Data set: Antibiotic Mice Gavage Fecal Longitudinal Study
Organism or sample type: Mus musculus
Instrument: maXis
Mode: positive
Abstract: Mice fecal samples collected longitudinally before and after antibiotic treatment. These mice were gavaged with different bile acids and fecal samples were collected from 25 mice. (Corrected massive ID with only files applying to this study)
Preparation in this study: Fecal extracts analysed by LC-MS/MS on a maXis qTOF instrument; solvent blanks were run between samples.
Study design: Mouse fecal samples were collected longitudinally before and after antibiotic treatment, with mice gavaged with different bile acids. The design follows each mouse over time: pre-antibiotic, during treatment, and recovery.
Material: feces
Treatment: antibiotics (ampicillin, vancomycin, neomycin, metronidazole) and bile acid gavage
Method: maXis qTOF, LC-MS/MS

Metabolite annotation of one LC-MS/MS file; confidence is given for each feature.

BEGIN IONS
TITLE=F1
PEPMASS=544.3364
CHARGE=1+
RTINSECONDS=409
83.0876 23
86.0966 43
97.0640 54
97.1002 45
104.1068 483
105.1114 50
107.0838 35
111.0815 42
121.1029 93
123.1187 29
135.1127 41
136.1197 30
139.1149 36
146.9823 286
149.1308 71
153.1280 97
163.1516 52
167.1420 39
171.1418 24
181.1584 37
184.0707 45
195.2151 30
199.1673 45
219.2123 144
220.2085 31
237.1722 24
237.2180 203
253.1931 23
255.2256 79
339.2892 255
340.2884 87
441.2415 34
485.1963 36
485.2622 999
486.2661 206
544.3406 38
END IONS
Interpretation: Composition C26H52NNaO7P+; not identified further.
Peaks: 544.3406 = C26H52NNaO7P+ precursor | 485.2622 = C23H43NaO7P+ (loss of C3H9N) | 339.2892 = C21H39O3+ | 237.2180 = C14H30NaO+ | 153.1280 = C10H17O+ | 146.9823 = C2H5NaO4P+ | 104.1068 = C5H14NO+ | 97.1002 = C7H13+ | 97.0640 = C6H9O+ | 86.0966 = C5H12N+

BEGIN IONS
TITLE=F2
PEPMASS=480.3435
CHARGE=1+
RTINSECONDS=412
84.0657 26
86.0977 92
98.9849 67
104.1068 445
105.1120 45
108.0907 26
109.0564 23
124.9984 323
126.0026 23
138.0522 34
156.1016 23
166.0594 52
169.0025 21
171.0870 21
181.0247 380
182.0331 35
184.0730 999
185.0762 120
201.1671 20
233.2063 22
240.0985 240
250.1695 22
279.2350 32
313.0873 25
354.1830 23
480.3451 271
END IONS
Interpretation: Likely formula C24H50NO6P ([M+H]+, ion C24H51NO6P+). Likely class: Glycerophospholipids.
Peaks: 480.3451 = C24H51NO6P+ precursor | 240.0985 = C8H19NO5P+ | 184.0730 = C5H15NO4P+ | 181.0247 = C5H10O5P+ | 104.1068 = C5H14NO+ | 98.9849 = H4O4P+

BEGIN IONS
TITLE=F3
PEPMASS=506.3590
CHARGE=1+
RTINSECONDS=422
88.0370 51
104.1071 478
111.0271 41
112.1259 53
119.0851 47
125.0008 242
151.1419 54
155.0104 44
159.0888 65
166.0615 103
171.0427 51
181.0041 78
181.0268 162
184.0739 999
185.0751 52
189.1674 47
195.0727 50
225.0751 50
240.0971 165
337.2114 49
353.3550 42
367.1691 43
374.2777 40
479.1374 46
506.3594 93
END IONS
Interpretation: [M+H]+ of LPC O-18:2, C26H52NO6P.
Peaks: 506.3594 = C26H53NO6P+ precursor | 337.2114 = C16H34O5P+ | 184.0739 = C5H15NO4P+ | 181.0268 = C5H10O5P+ | 181.0041 = C8H6O3P+ | 171.0427 = C11H7O2+ | 166.0615 = C5H13NO3P+ | 155.0104 = C3H8O5P+ | 119.0851 = C9H11+ | 104.1071 = C5H14NO+

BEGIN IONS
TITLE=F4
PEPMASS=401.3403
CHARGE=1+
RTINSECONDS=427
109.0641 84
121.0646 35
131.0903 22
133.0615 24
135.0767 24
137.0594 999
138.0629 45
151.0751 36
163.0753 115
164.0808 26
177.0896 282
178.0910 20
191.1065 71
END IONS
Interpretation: Composition C27H45O2+; not identified further.
Possible structures for C27H44O2 [M+H]+ (probability): CC(=CCCC1(C)CCc2cc(O)cc(C)c2O1)CCCC(C)CCCC(C)C: 0.30 | something else: 0.70
Peaks: 191.1065 = C12H15O2+ | 177.0896 = C11H13O2+ | 163.0753 = C10H11O2+ | 137.0594 = C8H9O2+ | 109.0641 = C7H9O+

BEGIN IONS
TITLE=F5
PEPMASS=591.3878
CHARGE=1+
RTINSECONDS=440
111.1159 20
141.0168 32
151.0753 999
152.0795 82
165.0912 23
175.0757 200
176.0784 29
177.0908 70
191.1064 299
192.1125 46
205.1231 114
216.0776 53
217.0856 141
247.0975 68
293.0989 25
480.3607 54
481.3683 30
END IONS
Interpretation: Composition C34H55O8+; not identified further. Likely class: Prenol lipids.
Peaks: 247.0975 = C14H15O4+ | 217.0856 = C13H13O3+ | 205.1231 = C13H17O2+ | 191.1064 = C12H15O2+ | 177.0908 = C11H13O2+ | 175.0757 = C11H11O2+ | 151.0753 = C9H11O2+

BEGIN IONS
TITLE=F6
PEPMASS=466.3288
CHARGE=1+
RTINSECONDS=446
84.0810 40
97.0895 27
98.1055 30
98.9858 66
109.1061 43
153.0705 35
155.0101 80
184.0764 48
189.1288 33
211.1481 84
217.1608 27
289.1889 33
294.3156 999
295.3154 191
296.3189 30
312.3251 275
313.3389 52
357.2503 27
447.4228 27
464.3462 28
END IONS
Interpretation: Likely formula C23H48NO6P ([M+H]+, ion C23H49NO6P+).
Possible structures for C23H48NO6P [M+H]+ (probability): CCCCCCCCC=CCCCCCCCCNCCOP(=O)(O)OCC(O)CO (in silico): 0.09 | something else: 0.91
Peaks: 312.3251 = C20H42NO+ | 294.3156 = C20H40N+ | 211.1481 = C16H19+ | 155.0101 = C3H8O5P+ | 84.0810 = C5H10N+

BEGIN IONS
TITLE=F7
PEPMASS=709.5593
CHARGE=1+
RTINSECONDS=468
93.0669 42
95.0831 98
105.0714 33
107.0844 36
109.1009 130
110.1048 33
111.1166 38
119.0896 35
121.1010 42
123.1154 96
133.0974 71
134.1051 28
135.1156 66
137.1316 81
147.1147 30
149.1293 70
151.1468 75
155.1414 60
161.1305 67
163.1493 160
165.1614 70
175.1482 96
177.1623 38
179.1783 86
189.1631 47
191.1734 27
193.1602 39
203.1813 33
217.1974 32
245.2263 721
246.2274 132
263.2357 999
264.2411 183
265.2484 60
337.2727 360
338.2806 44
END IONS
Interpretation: Composition C42H77O8+; not identified further.
Peaks: 337.2727 = C21H37O3+ | 263.2357 = C18H31O+ | 245.2263 = C18H29+ | 189.1631 = C14H21+ | 179.1783 = C13H23+ | 175.1482 = C13H19+ | 137.1316 = C10H17+ | 135.1156 = C10H15+ | 121.1010 = C9H13+ | 109.1009 = C8H13+

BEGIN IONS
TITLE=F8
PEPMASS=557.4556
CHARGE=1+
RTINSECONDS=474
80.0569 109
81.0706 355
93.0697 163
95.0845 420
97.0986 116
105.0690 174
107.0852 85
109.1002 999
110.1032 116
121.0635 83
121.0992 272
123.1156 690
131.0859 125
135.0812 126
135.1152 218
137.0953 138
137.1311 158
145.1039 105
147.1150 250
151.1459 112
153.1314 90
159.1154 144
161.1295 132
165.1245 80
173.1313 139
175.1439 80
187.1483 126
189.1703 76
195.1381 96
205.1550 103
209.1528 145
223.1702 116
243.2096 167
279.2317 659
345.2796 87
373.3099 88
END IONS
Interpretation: Composition C36H61O4+; not identified further.
Peaks: 373.3099 = C25H41O2+ | 345.2796 = C23H37O2+ | 279.2317 = C18H31O2+ | 243.2096 = C18H27+ | 223.1702 = C14H23O2+ | 209.1528 = C13H21O2+ | 195.1381 = C12H19O2+ | 187.1483 = C14H19+ | 173.1313 = C13H17+ | 137.0953 = C9H13O+ | 135.0812 = C9H11O+ | 131.0859 = C10H11+ | 109.1002 = C8H13+ | 107.0852 = C8H11+ | 105.0690 = C8H9+ | 95.0845 = C7H11+ | 93.0697 = C7H9+ | 81.0706 = C6H9+

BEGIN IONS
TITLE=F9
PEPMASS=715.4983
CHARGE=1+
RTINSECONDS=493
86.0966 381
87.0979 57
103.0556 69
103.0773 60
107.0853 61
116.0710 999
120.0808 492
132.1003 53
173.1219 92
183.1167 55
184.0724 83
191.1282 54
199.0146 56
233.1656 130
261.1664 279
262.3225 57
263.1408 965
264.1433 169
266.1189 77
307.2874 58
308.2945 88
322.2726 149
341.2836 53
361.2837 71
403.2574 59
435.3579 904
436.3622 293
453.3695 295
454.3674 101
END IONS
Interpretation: Likely formula C40H66N4O7 ([M+H]+, ion C40H67N4O7+). Likely class: Polypeptides.
Peaks: 454.3674 = C30H48NO2+ | 435.3579 = C26H47N2O3+ | 403.2574 = C23H35N2O4+ | 361.2837 = C22H37N2O2+ | 341.2836 = C24H37O+ | 322.2726 = C20H36NO2+ | 308.2945 = C20H38NO+ | 266.1189 = C17H16NO2+ | 263.1408 = C17H17N3+• | 233.1656 = C14H21N2O+ | 183.1167 = C14H15+ | 120.0808 = C8H10N+ | 116.0710 = C5H10NO2+ | 107.0853 = C8H11+ | 86.0966 = C5H12N+

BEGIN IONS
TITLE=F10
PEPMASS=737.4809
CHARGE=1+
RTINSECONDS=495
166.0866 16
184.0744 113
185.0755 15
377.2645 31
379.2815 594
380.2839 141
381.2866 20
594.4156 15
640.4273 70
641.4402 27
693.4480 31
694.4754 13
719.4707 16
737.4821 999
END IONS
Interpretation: Likely formula C40H66N4O7 ([M+Na]+, ion C40H66N4NaO7+). Another ion of the same compound would help confirm this.
Peaks: 737.4821 = C40H66N4NaO7+ precursor | 693.4480 = C39H62N2NaO7+ (loss of CH4N2)

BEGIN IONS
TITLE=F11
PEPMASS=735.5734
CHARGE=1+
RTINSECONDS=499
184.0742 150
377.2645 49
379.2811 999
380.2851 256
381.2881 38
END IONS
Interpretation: Composition C42H80NaO8+; not identified further.
Peaks: 379.2811 = C21H40NaO4+ | 377.2645 = C21H38NaO4+
